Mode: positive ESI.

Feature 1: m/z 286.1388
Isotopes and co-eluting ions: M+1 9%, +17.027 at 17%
58.943; 8
70.065; 100 C4H8N+
71.068; 13
86.060; 38 C4H8NO+
127.086; 24 C6H11N2O+
128.089; 11
155.081; 14 C7H11N2O2+
156.084; 8
189.086; 62 C7H13N2O4+
194.211; 8
211.999; 8
286.138; 19 precursor
Interpretation: Likely formula C12H19N3O5 ([M+H]+, ion C12H20N3O5+). Likely class: Carboxylic acids and derivatives. Eluted at 10.4 min. Collision energy 35.
Possible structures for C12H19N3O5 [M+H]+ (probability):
Glycyl-prolyl-hydroxyproline, NCC(=O)N1CCCC1C(=O)N1CC(O)CC1C(=O)O: 0.25
O=C(O)CNC(=O)C1CC(O)CN1C(=O)C1CCCN1: 0.08
O=C(NCC(=O)N1CC(O)CC1C(=O)O)C1CCCN1 (in silico): 0.07
something else: 0.60

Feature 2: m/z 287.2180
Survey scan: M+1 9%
60.055; 6
66.012; 5
70.065; 14 C4H8N+
72.080; 48 C4H10N+
79.884; 6
100.075; 13 C5H10NO+
114.102; 16 C5H12N3+
129.102; 35 C6H13N2O+
148.041; 5
157.086; 6
157.097; 8 C7H13N2O2+
161.888; 6
189.788; 5
268.328; 6
270.192; 12 C12H24N5O2+
287.218; 100 precursor
Interpretation: Likely formula C12H26N6O2 ([M+H]+, ion C12H27N6O2+). Likely class: Carboxylic acids and derivatives. Eluted at 10.4 min. Collision energy 35.
Possible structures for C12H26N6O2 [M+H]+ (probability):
CC(C)C(NC(=O)CN)C(=O)NCCCCN=C(N)N (in silico): 0.19
something else: 0.81

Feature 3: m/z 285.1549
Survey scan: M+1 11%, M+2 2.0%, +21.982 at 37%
70.065; 100 C4H8N+
86.060; 7 C4H8NO+
127.086; 98 C6H11N2O+
131.081; 10 C5H11N2O2+
155.081; 56 C7H11N2O2+
Interpretation: The ion is C12H21N4O4+. Likely class: Carboxylic acids and derivatives. Eluted at 10.4 min. Collision energy 35.

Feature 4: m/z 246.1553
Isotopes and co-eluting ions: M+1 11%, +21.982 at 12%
60.055; 10
70.065; 100 C4H8N+
92.858; 5
112.086; 9 C5H10N3+
126.155; 5
170.081; 7
186.123; 10 C8H16N3O2+
187.107; 11 C8H15N2O3+
212.102; 6
229.129; 18 C9H17N4O3+
246.155; 36 precursor
Interpretation: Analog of Arginine (N=C(N)NCCCC(N)C(=O)O); mass difference +71.0371, +C3H5NO. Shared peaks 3, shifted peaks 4. Likely C9H19N5O3, observed as [M+H]+. The formula is firmer than the structure. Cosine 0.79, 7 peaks. Eluted at 10.5 min. Collision energy 35.

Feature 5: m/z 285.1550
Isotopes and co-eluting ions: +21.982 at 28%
62.911; 14
70.065; 100 C4H8N+
77.920; 12
127.086; 83 C6H11N2O+
155.065; 12
155.080; 30 C7H11N2O2+
167.204; 14
259.970; 14
264.992; 12
Interpretation: Likely formula C12H20N4O4 ([M+H]+, ion C12H21N4O4+). Likely class: Carboxylic acids and derivatives. Eluted at 10.5 min. Collision energy 35.
Possible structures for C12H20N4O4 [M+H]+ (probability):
NCC(=O)N1CCCC1C(=O)N1CC(O)CC1C(N)=O (in silico): 0.14
something else: 0.86

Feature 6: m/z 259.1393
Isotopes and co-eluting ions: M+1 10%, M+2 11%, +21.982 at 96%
58.021; 6
62.074; 6
69.971; 7
86.060; 100 C4H8NO+
143.081; 6 C6H11N2O2+
157.097; 16 C7H13N2O2+
171.076; 14 C7H11N2O3+
185.091; 15 C8H13N2O3+
188.102; 78 C7H14N3O3+
201.855; 6
259.139; 14 precursor
Interpretation: Likely formula C10H18N4O4 ([M+H]+, ion C10H19N4O4+). Likely class: Carboxylic acids and derivatives. Eluted at 10.5 min. Collision energy 35.
Possible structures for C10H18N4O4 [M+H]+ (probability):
CC(N)C(=O)N1CC(O)CC1C(=O)NCC(N)=O (in silico): 0.23
something else: 0.77

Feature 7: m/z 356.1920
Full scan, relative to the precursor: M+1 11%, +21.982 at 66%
70.065; 100 C4H8N+
73.028; 12 C3H5O2+
85.073; 12
86.060; 16 C4H8NO+
90.084; 10
115.086; 36 C5H11N2O+
127.086; 19 C6H11N2O+
131.081; 23 C5H11N2O2+
148.837; 12
155.081; 25 C7H11N2O2+
172.107; 21 C7H14N3O2+
186.788; 12
195.113; 13 C10H15N2O2+
228.134; 75 C10H18N3O3+
228.902; 11
285.155; 22 C12H21N4O4+
356.193; 18 precursor
Interpretation: Likely formula C15H25N5O5 ([M+H]+, ion C15H26N5O5+). Likely class: Polypeptides. Eluted at 10.6 min. Collision energy 35.

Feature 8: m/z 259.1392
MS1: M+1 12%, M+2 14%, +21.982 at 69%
59.026; 5
86.060; 100 C4H8NO+
106.138; 6
143.081; 14 C6H11N2O2+
157.096; 13 C7H13N2O2+
185.091; 10 C8H13N2O3+
188.102; 65 C7H14N3O3+
250.314; 7
259.139; 8 precursor
Interpretation: Likely formula C10H18N4O4 ([M+H]+, ion C10H19N4O4+). Likely class: Carboxylic acids and derivatives. Eluted at 10.6 min. Collision energy 35.
Possible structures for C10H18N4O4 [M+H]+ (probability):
CC(N)C(=O)N1CC(O)CC1C(=O)NCC(N)=O (in silico): 0.23
something else: 0.77

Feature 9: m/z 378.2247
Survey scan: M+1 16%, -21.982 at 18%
70.065; 49 C4H8N+
77.086; 5
112.086; 15 C5H10N3+
119.051; 5
120.080; 23 C8H10N+
127.086; 7 C6H11N2O+
154.097; 13 C7H12N3O+
155.081; 6 C7H11N2O2+
169.108; 28 C7H13N4O+
176.111; 7
197.102; 12 C8H13N4O2+
279.189; 5
361.197; 14 C17H25N6O3+
378.224; 100 precursor
Interpretation: Likely formula C17H27N7O3 ([M+H]+, ion C17H28N7O3+). Eluted at 10.6 min. Collision energy 35.
Possible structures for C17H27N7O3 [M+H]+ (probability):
N=C(N)NCCCC(N)C(=O)NCC(=O)NC(Cc1ccccc1)C(N)=O (in silico): 0.14
something else: 0.86

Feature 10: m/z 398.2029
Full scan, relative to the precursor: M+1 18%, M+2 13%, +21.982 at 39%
70.065; 70 C4H8N+
77.889; 13
77.892; 17
86.060; 40 C4H8NO+
88.017; 14
127.086; 25 C6H11N2O+
131.081; 64 C5H11N2O2+
143.081; 32 C6H11N2O2+
171.076; 44 C7H11N2O3+
228.133; 100 C10H18N3O3+
268.129; 23 C14H20O5+•
398.203; 49 precursor
Interpretation: Likely formula C17H27N5O6 ([M+H]+, ion C17H28N5O6+). Eluted at 10.6 min. Collision energy 35.

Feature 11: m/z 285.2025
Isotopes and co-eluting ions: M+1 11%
60.055; 7
70.065; 72 C4H8N+
72.080; 10 C4H10N+
112.086; 14 C5H10N3+
115.086; 6 C5H11N2O+
129.102; 42 C6H13N2O+
140.081; 5 C6H10N3O+
152.081; 4 C7H10N3O+
154.097; 7 C7H12N3O+
157.108; 9 C6H13N4O+
169.108; 14 C7H13N4O+
171.123; 6 C7H15N4O+
185.102; 4 C7H13N4O2+
197.102; 12 C8H13N4O2+
226.154; 8 C11H20N3O2+
254.160; 3 C11H20N5O2+
268.176; 11 C12H22N5O2+
285.202; 100 precursor
Interpretation: Likely formula C12H24N6O2 ([M+H]+, ion C12H25N6O2+). Likely class: Carboxylic acids and derivatives. Eluted at 10.7 min. Collision energy 35.
Possible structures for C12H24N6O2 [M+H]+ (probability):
NC(N)=NCCCC(N)C(=O)NCC(=O)N1CCCC1 (in silico): 0.22
something else: 0.78

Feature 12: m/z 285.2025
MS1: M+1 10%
60.055; 7
70.065; 66 C4H8N+
72.080; 10 C4H10N+
88.075; 6 C4H10NO+
112.086; 17 C5H10N3+
129.102; 38 C6H13N2O+
140.081; 6 C6H10N3O+
141.899; 4
154.097; 9 C7H12N3O+
156.906; 4
157.108; 16 C6H13N4O+
169.108; 16 C7H13N4O+
197.103; 22 C8H13N4O2+
209.128; 4
240.909; 4
250.779; 4
268.175; 9 C12H22N5O2+
285.202; 100 precursor
Interpretation: Likely formula C12H24N6O2 ([M+H]+, ion C12H25N6O2+). Likely class: Carboxylic acids and derivatives. Eluted at 10.8 min. Collision energy 35.
Possible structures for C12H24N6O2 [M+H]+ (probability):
NC(N)=NCCCC(N)C(=O)NCC(=O)N1CCCC1 (in silico): 0.22
something else: 0.78

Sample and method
Organism: Homo sapiens
Instrument: Obitrap ID-X Tribrid
Material: tibial bone
Method: HILIC, positive ESI, metabolomics
Time: 834 days post-mortem
Clinical group: deceased body donor
Decomposition stage: Skeletonised
Dataset: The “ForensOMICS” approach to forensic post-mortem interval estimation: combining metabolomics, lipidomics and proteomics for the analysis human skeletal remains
